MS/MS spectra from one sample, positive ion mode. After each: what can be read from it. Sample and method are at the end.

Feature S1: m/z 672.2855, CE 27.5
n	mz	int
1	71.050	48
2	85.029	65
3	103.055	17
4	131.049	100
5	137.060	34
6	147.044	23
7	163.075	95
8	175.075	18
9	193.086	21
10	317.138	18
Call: C31H46NO15+; most likely C31H42O15 as [M+NH4]+. No structure assigned. Estimated probability 0.97.
Assigned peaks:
  71.050 C4H7O+
  85.029 C4H5O2+
  103.055 C8H7+
  131.049 C9H7O+
  137.060 C8H9O2+
  147.044 C9H7O2+
  163.075 C10H11O2+
  175.075 C11H11O2+
  193.086 C11H13O3+
  317.138 C18H21O5+

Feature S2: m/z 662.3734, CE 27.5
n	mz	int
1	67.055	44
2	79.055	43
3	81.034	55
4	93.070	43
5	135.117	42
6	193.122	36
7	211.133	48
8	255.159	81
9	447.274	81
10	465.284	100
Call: C32H56NO13+; most likely C32H52O13 as [M+NH4]+. No structure assigned. Estimated probability 0.93.
Assigned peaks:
  67.055 C5H7+
  79.055 C6H7+
  81.034 C5H5O+
  93.070 C7H9+
  135.117 C10H15+
  193.122 C12H17O2+
  211.133 C12H19O3+
  255.159 C14H23O4+
  465.284 C26H41O7+

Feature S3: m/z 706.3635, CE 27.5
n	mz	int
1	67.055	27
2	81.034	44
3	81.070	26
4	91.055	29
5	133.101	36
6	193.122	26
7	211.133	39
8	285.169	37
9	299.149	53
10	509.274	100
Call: C33H56NO15+; most likely C33H52O15 as [M+NH4]+. No structure assigned. Estimated probability 0.98.
Assigned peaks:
  67.055 C5H7+
  81.034 C5H5O+
  81.070 C6H9+
  91.055 C7H7+
  133.101 C10H13+
  193.122 C12H17O2+
  211.133 C12H19O3+
  285.169 C15H25O5+
  299.149 C15H23O6+
  509.274 C27H41O9+

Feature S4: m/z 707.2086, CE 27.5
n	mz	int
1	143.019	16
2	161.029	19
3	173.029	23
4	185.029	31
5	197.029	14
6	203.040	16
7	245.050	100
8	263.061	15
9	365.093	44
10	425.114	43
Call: Not annotated.

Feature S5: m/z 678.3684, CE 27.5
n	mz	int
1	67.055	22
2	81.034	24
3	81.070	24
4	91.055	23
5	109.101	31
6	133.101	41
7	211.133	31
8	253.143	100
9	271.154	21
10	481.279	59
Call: C32H56NO14+; most likely C32H52O14 as [M+NH4]+. No structure assigned. Estimated probability 0.97.
Assigned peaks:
  67.055 C5H7+
  81.034 C5H5O+
  81.070 C6H9+
  91.055 C7H7+
  109.101 C8H13+
  133.101 C10H13+
  211.133 C12H19O3+
  253.143 C14H21O4+
  271.154 C14H23O5+
  481.279 C26H41O8+

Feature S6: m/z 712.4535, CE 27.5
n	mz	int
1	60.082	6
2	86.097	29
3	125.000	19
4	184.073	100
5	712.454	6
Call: The ion is C38H67NO9P+. Estimated probability 0.96.
Assigned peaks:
  60.082 C3H10N+
  86.097 C5H12N+
  125.000 C2H6O4P+
  184.073 C5H15NO4P+
  712.454 C38H67NO9P+ (precursor)

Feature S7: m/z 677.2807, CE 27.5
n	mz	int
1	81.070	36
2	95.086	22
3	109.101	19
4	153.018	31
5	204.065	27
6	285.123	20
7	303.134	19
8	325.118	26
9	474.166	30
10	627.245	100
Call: C35H41N4O10+; most likely C35H40N4O10 as [M+H]+. No structure assigned. Likely class: Tetrapyrroles and derivatives. Estimated probability 0.98.
Assigned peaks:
  81.070 C6H9+
  95.086 C7H11+
  109.101 C8H13+
  153.018 C7H5O4+
  204.065 C11H10NO3+
  285.123 C16H17N2O3+
  303.134 C16H19N2O4+
  325.118 C18H17N2O4+
  474.166 C26H24N3O6+
  627.245 C34H35N4O8+ loss of CH6O2
Structure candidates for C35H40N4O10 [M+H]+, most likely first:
  Ep-PxB-3, COC(=O)C1C(=O)c2c([nH]c(Cc3[nH]c(C=O)c(C)c3CCO)c2C)C1c1[nH]c(C=C2NC(=O)C(C(O)CO)=C2C)c(C)c1CCC(=O)O (in silico): 0.20
  not listed: 0.80

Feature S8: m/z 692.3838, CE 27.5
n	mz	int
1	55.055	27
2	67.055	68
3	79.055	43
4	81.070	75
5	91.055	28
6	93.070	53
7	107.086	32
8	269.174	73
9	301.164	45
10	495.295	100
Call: C33H58NO14+; most likely C33H54O14 as [M+NH4]+. No structure assigned. Estimated probability 0.94.
Assigned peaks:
  55.055 C4H7+
  67.055 C5H7+
  79.055 C6H7+
  81.070 C6H9+
  91.055 C7H7+
  93.070 C7H9+
  107.086 C8H11+
  269.174 C15H25O4+
  301.164 C15H25O6+
  495.295 C27H43O8+

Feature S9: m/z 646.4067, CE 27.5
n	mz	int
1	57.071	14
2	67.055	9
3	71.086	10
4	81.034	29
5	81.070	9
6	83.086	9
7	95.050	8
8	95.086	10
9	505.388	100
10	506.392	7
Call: The ion is C33H61NO9P+. Likely class: Glycerophospholipids. Estimated probability 0.98.
Assigned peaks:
  57.071 C4H9+
  67.055 C5H7+
  71.086 C5H11+
  81.034 C5H5O+
  81.070 C6H9+
  83.086 C6H11+
  95.050 C6H7O+
  95.086 C7H11+
  505.388 C31H53O5+

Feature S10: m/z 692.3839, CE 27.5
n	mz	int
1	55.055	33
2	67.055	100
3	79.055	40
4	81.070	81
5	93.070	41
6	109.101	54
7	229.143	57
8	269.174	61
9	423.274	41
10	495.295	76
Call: C33H58NO14+; most likely C33H54O14 as [M+NH4]+. No structure assigned. Estimated probability 0.95.
Assigned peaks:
  55.055 C4H7+
  67.055 C5H7+
  79.055 C6H7+
  81.070 C6H9+
  93.070 C7H9+
  109.101 C8H13+
  229.143 C12H21O4+
  269.174 C15H25O4+
  423.274 C24H39O6+
  495.295 C27H43O8+

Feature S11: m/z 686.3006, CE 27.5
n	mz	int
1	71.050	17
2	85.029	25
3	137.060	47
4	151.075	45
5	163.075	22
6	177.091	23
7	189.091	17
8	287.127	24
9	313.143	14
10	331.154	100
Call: C32H48NO15+; most likely C32H44O15 as [M+NH4]+. No structure assigned. Likely class: 2-arylbenzofuran flavonoids. Estimated probability 0.97.
Assigned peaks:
  71.050 C4H7O+
  85.029 C4H5O2+
  137.060 C8H9O2+
  151.075 C9H11O2+
  163.075 C10H11O2+
  177.091 C11H13O2+
  189.091 C12H13O2+
  287.127 C17H19O4+
  313.143 C19H21O4+
  331.154 C19H23O5+
Structure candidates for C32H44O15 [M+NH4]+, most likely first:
  COc1cc(C2Oc3c(OC)cc(CCCO)cc3C2COC2OC(COC3OC(C)C(O)C(O)C3O)C(O)C(O)C2O)ccc1O: 0.11
  COc1cc(C2Oc3c(OC)cc(CCCOC4OC(CO)C(O)C(O)C4O)cc3C2COC2OC(C)C(O)C(O)C2O)ccc1O: 0.05
  COc1cc(C2Oc3c(OC)cc(CCCO)cc3C2COC2OC(CO)C(O)C(O)C2O)ccc1OC1OC(C)C(O)C(O)C1O (in silico): 0.05
  not listed: 0.79

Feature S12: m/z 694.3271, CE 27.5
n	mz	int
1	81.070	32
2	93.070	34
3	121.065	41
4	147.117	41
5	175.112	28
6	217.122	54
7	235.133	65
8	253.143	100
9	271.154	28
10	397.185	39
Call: Best ion formula, uncertain: C31H52NO16+. Estimated probability 0.70.
Assigned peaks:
  81.070 C6H9+
  93.070 C7H9+
  121.065 C8H9O+
  147.117 C11H15+
  175.112 C12H15O+
  217.122 C14H17O2+
  235.133 C14H19O3+
  253.143 C14H21O4+
  271.154 C14H23O5+
  397.185 C20H29O8+

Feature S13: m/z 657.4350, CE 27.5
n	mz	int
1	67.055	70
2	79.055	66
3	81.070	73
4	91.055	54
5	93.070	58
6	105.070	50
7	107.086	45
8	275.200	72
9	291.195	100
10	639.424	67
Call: The ion is C39H61O8+. Estimated probability 0.93.
Assigned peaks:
  67.055 C5H7+
  79.055 C6H7+
  81.070 C6H9+
  91.055 C7H7+
  93.070 C7H9+
  105.070 C8H9+
  107.086 C8H11+
  275.200 C18H27O2+
  291.195 C18H27O3+
  639.424 C39H59O7+ loss of H2O

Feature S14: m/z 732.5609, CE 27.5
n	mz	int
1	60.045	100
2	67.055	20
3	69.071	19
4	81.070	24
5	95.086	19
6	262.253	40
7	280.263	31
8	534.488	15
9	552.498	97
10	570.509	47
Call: C40H78NO10+; most likely C40H77NO10 as [M+H]+. No structure assigned. Likely class: Sphingolipids. Estimated probability 0.96.
Assigned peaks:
  60.045 C2H6NO+
  67.055 C5H7+
  69.071 C5H9+
  81.070 C6H9+
  95.086 C7H11+
  262.253 C18H32N+
  280.263 C18H34NO+
  534.488 C34H64NO3+
  552.498 C34H66NO4+
  570.509 C34H68NO5+

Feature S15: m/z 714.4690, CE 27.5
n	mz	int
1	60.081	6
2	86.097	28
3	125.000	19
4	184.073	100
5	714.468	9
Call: The ion is C38H69NO9P+. Likely class: Glycerophospholipids. Estimated probability 0.90.
Assigned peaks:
  60.081 C3H10N+
  86.097 C5H12N+
  125.000 C2H6O4P+
  184.073 C5H15NO4P+
  714.468 C38H69NO9P+ (precursor)

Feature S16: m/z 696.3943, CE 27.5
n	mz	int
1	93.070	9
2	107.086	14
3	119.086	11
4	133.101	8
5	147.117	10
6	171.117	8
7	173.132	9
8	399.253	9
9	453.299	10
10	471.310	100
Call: C36H58NO12+; most likely C36H54O12 as [M+NH4]+. No structure assigned. Estimated probability 0.99.
Assigned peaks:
  93.070 C7H9+
  107.086 C8H11+
  119.086 C9H11+
  133.101 C10H13+
  147.117 C11H15+
  171.117 C13H15+
  173.132 C13H17+
  399.253 C25H35O4+
  453.299 C29H41O4+
  471.310 C29H43O5+

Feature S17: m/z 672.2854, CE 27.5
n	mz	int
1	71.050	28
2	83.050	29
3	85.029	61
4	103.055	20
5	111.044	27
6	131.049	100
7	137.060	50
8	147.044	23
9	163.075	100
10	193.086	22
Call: C31H46NO15+; most likely C31H42O15 as [M+NH4]+. No structure assigned. Estimated probability 0.96.
Assigned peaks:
  71.050 C4H7O+
  83.050 C5H7O+
  85.029 C4H5O2+
  103.055 C8H7+
  111.044 C6H7O2+
  131.049 C9H7O+
  137.060 C8H9O2+
  147.044 C9H7O2+
  163.075 C10H11O2+
  193.086 C11H13O3+

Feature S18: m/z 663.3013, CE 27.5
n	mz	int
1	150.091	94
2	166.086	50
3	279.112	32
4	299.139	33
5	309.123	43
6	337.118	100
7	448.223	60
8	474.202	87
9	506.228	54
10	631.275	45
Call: C35H43N4O9+; most likely C35H42N4O9 as [M+H]+. No structure assigned. Estimated probability 0.96.
Assigned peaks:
  150.091 C9H12NO+
  166.086 C9H12NO2+
  279.112 C17H15N2O2+
  299.139 C17H19N2O3+
  309.123 C18H17N2O3+
  337.118 C19H17N2O4+
  448.223 C26H30N3O4+
  474.202 C27H28N3O5+
  506.228 C28H32N3O6+
  631.275 C34H39N4O8+ loss of CH4O
Structure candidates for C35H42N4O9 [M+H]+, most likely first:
  CCc1c(Cc2[nH]c3c(c2C)C(=O)C(C(=O)OC)C3c2[nH]c(CC3NC(=O)C(C(O)CO)=C3C)c(C)c2CCC(=O)O)[nH]c(C=O)c1C (in silico): 0.06
  COC(=O)C1C(=O)c2c([nH]c(Cc3[nH]c(C=O)c(C)c3CCO)c2C)C1c1[nH]c(CC2NC(=O)C(CCO)=C2C)c(C)c1CCC(=O)O (in silico): 0.05
  CC(=O)CCc1c(C2c3[nH]c(Cc4[nH]c(C=O)c(C)c4CCO)c(C)c3C(=O)C2C(=O)O)[nH]c(CC2NC(=O)C(C(O)CO)=C2C)c1C: 0.03
  not listed: 0.86

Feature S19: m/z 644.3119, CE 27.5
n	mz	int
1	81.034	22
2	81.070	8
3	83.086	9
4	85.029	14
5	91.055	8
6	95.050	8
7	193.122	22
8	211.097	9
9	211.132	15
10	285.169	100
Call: C27H50NO16+; most likely C27H46O16 as [M+NH4]+. No structure assigned. Estimated probability 0.99.
Assigned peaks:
  81.034 C5H5O+
  81.070 C6H9+
  83.086 C6H11+
  85.029 C4H5O2+
  91.055 C7H7+
  95.050 C6H7O+
  193.122 C12H17O2+
  211.097 C11H15O4+
  211.132 C12H19O3+
  285.169 C15H25O5+

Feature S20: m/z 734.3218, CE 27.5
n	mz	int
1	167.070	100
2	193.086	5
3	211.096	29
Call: C33H52NO17+; most likely C33H48O17 as [M+NH4]+. No structure assigned. Likely class: Lignan glycosides. Estimated probability 0.98.
Assigned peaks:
  167.070 C9H11O3+
  193.086 C11H13O3+
  211.096 C11H15O4+

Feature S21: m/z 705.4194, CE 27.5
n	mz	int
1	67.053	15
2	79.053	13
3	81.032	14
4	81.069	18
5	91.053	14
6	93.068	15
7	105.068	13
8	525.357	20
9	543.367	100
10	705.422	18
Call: Not annotated.

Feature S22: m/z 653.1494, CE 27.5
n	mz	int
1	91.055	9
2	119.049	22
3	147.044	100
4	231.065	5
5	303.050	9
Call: The ion is C32H29O15+. Estimated probability 0.97.
Assigned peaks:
  91.055 C7H7+
  119.049 C8H7O+
  147.044 C9H7O2+
  231.065 C13H11O4+
  303.050 C15H11O7+

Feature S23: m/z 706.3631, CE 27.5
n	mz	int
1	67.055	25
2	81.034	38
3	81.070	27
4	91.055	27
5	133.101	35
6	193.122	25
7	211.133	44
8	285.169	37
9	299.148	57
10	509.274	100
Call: C33H56NO15+; most likely C33H52O15 as [M+NH4]+. No structure assigned. Estimated probability 0.98.
Assigned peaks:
  67.055 C5H7+
  81.034 C5H5O+
  81.070 C6H9+
  91.055 C7H7+
  133.101 C10H13+
  193.122 C12H17O2+
  211.133 C12H19O3+
  285.169 C15H25O5+
  299.148 C15H23O6+
  509.274 C27H41O9+

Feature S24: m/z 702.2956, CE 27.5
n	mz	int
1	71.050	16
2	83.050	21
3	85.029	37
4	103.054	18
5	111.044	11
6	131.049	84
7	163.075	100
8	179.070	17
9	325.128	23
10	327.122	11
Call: C32H48NO16+; most likely C32H44O16 as [M+NH4]+. No structure assigned. Estimated probability 0.99.
Assigned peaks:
  71.050 C4H7O+
  83.050 C5H7O+
  85.029 C4H5O2+
  103.054 C8H7+
  111.044 C6H7O2+
  131.049 C9H7O+
  163.075 C10H11O2+
  179.070 C10H11O3+
  325.128 C16H21O7+

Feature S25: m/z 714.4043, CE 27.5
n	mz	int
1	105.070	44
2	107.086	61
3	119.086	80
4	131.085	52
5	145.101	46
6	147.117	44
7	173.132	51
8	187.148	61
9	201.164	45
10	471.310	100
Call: C36H60NO13+; most likely C36H56O13 as [M+NH4]+. No structure assigned. Estimated probability 0.96.
Assigned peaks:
  105.070 C8H9+
  107.086 C8H11+
  119.086 C9H11+
  131.085 C10H11+
  145.101 C11H13+
  147.117 C11H15+
  173.132 C13H17+
  187.148 C14H19+
  201.164 C15H21+
  471.310 C29H43O5+

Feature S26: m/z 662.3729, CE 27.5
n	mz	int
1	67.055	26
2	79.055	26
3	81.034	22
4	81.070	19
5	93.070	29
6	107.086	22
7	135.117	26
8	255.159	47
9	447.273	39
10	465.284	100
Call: C32H56NO13+; most likely C32H52O13 as [M+NH4]+. No structure assigned. Estimated probability 0.93.
Assigned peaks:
  67.055 C5H7+
  79.055 C6H7+
  81.034 C5H5O+
  81.070 C6H9+
  93.070 C7H9+
  107.086 C8H11+
  135.117 C10H15+
  255.159 C14H23O4+
  465.284 C26H41O7+

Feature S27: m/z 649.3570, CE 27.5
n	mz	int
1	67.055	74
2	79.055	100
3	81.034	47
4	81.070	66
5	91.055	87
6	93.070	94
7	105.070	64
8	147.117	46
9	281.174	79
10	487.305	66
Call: The ion is C35H53O11+. Estimated probability 0.94.
Assigned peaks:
  67.055 C5H7+
  79.055 C6H7+
  81.034 C5H5O+
  81.070 C6H9+
  91.055 C7H7+
  93.070 C7H9+
  105.070 C8H9+
  147.117 C11H15+
  281.174 C16H25O4+
  487.305 C29H43O6+

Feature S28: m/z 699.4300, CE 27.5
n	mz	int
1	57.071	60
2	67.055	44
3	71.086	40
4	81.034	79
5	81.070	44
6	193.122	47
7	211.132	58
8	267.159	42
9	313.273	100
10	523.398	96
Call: The ion is C37H63O12+. Estimated probability 0.93.
Assigned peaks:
  57.071 C4H9+
  67.055 C5H7+
  71.086 C5H11+
  81.034 C5H5O+
  81.070 C6H9+
  193.122 C12H17O2+
  211.132 C12H19O3+
  267.159 C15H23O4+
  313.273 C19H37O3+
  523.398 C31H55O6+

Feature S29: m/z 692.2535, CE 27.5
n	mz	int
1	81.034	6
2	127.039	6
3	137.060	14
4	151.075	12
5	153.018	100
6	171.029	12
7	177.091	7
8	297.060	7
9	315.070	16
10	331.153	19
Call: C33H42NO15+; most likely C33H38O15 as [M+NH4]+. No structure assigned. Likely class: 2-arylbenzofuran flavonoids. Estimated probability 0.97.
Assigned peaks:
  81.034 C5H5O+
  127.039 C6H7O3+
  137.060 C8H9O2+
  151.075 C9H11O2+
  153.018 C7H5O4+
  171.029 C7H7O5+
  177.091 C11H13O2+
  297.060 C13H13O8+
  315.070 C13H15O9+
  331.153 C19H23O5+

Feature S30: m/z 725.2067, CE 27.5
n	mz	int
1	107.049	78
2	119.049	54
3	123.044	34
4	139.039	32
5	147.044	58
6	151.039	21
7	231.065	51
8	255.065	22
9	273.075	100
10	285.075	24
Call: C36H37O16+; most likely C36H36O16 as [M+H]+. No structure assigned. Estimated probability 0.97.
Assigned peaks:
  107.049 C7H7O+
  119.049 C8H7O+
  123.044 C7H7O2+
  139.039 C7H7O3+
  147.044 C9H7O2+
  151.039 C8H7O3+
  231.065 C13H11O4+
  255.065 C15H11O4+
  273.075 C15H13O5+
  285.075 C16H13O5+
Structure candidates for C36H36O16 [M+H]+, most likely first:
  OCC1OC(OC2Cc3c(O)cc(O)c(C4c5c(O)cc(O)cc5OC(c5ccc(O)cc5)C4O)c3OC2c2ccc(O)c(O)c2)C(O)C(O)C1O: 0.09
  OCC1OC(OC2C(c3ccc(O)cc3)Oc3cc(O)cc(O)c3C2c2c(O)cc(O)c3c2OC(c2ccc(O)c(O)c2)C(O)C3)C(O)C(O)C1O: 0.04
  not listed: 0.87

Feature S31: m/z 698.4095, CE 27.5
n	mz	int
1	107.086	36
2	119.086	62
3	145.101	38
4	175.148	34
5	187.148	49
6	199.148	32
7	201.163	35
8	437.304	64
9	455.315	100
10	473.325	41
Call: C36H60NO12+; most likely C36H56O12 as [M+NH4]+. No structure assigned. Estimated probability 1.00.
Assigned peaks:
  107.086 C8H11+
  119.086 C9H11+
  145.101 C11H13+
  175.148 C13H19+
  187.148 C14H19+
  199.148 C15H19+
  201.163 C15H21+
  455.315 C29H43O4+
  473.325 C29H45O5+

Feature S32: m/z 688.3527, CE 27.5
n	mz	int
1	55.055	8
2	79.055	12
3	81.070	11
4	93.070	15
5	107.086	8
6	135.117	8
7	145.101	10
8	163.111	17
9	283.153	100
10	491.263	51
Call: C33H54NO14+; most likely C33H50O14 as [M+NH4]+. No structure assigned. Estimated probability 0.94.
Assigned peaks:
  55.055 C4H7+
  79.055 C6H7+
  81.070 C6H9+
  93.070 C7H9+
  107.086 C8H11+
  135.117 C10H15+
  145.101 C11H13+
  163.111 C11H15O+
  283.153 C15H23O5+
  491.263 C27H39O8+

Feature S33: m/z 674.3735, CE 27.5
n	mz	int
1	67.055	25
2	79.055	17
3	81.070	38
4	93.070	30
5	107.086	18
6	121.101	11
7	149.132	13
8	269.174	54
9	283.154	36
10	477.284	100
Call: C33H56NO13+; most likely C33H52O13 as [M+NH4]+. No structure assigned. Estimated probability 0.96.
Assigned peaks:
  67.055 C5H7+
  79.055 C6H7+
  81.070 C6H9+
  93.070 C7H9+
  107.086 C8H11+
  121.101 C9H13+
  149.132 C11H17+
  269.174 C15H25O4+
  283.154 C15H23O5+
  477.284 C27H41O7+

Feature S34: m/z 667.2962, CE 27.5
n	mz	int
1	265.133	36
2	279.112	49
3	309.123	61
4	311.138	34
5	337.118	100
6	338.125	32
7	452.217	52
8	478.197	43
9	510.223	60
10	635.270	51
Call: C34H43N4O10+; most likely C34H42N4O10 as [M+H]+. No structure assigned. Estimated probability 0.94.
Assigned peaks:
  265.133 C17H17N2O+
  279.112 C17H15N2O2+
  309.123 C18H17N2O3+
  337.118 C19H17N2O4+
  452.217 C25H30N3O5+
  478.197 C26H28N3O6+
  510.223 C27H32N3O7+
  635.270 C33H39N4O9+ loss of CH4O
Structure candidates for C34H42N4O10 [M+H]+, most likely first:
  COC(=O)C1C(=O)C2=C(C)C(CC3NC(=O)C(C)=C3CCO)=NC2C1c1[nH]c(CC2NC(=O)C(C(O)CO)=C2C)c(C)c1CCC(=O)O: 0.15
  not listed: 0.85

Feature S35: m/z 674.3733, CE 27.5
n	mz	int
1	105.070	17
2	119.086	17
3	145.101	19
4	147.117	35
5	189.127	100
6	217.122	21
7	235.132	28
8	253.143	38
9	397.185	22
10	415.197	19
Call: C33H56NO13+; most likely C33H52O13 as [M+NH4]+. No structure assigned. Estimated probability 0.94.
Assigned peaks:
  105.070 C8H9+
  119.086 C9H11+
  145.101 C11H13+
  147.117 C11H15+
  189.127 C13H17O+
  217.122 C14H17O2+
  235.132 C14H19O3+
  253.143 C14H21O4+
  397.185 C20H29O8+
  415.197 C20H31O9+

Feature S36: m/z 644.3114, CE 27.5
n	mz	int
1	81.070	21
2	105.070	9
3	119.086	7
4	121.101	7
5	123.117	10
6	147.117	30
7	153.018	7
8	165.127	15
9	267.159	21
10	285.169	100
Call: C27H50NO16+; most likely C27H46O16 as [M+NH4]+. No structure assigned. Estimated probability 0.98.
Assigned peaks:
  81.070 C6H9+
  105.070 C8H9+
  119.086 C9H11+
  121.101 C9H13+
  123.117 C9H15+
  147.117 C11H15+
  153.018 C7H5O4+
  165.127 C11H17O+
  267.159 C15H23O4+
  285.169 C15H25O5+

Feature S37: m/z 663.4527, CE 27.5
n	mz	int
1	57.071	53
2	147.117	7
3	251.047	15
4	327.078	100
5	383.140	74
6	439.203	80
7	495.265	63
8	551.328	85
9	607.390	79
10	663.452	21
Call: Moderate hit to Tris(2,4-di-tert-butylphenyl)phosphate, CC(C)(C)c1ccc(OP(=O)(Oc2ccc(C(C)(C)C)cc2C(C)(C)C)Oc2ccc(C(C)(C)C)cc2C(C)(C)C)c(C(C)(C)C)c1; C42H63O4P as [M+H]+. The formula is firmer than the structure. Compound class: Organic acids and derivatives / Organic phosphoric acids and derivatives.
Assigned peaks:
  327.078 C18H16O4P+
  383.140 C22H24O4P+
  439.203 C26H32O4P+
  495.265 C30H40O4P+
  551.328 C34H48O4P+
  607.390 C38H56O4P+ loss of C4H8
  663.452 C42H64O4P+ (precursor)

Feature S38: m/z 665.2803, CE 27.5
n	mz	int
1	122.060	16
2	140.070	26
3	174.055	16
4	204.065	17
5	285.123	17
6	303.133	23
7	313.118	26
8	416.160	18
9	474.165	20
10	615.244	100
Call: C34H41N4O10+; most likely C34H40N4O10 as [M+H]+. No structure assigned. Estimated probability 0.97.
Assigned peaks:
  122.060 C7H8NO+
  140.070 C7H10NO2+
  174.055 C10H8NO2+
  204.065 C11H10NO3+
  303.133 C16H19N2O4+
  313.118 C17H17N2O4+
  416.160 C24H22N3O4+
  474.165 C26H24N3O6+
  615.244 C33H35N4O8+ loss of CH6O2

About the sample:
Species named by the depositors: Quercus aliena var. acutiserrata
Acquired on: Q Exactive
Study: Reference metabolome of Quercus aliena var. acutiserrata, several tissues, redundant spectra removed
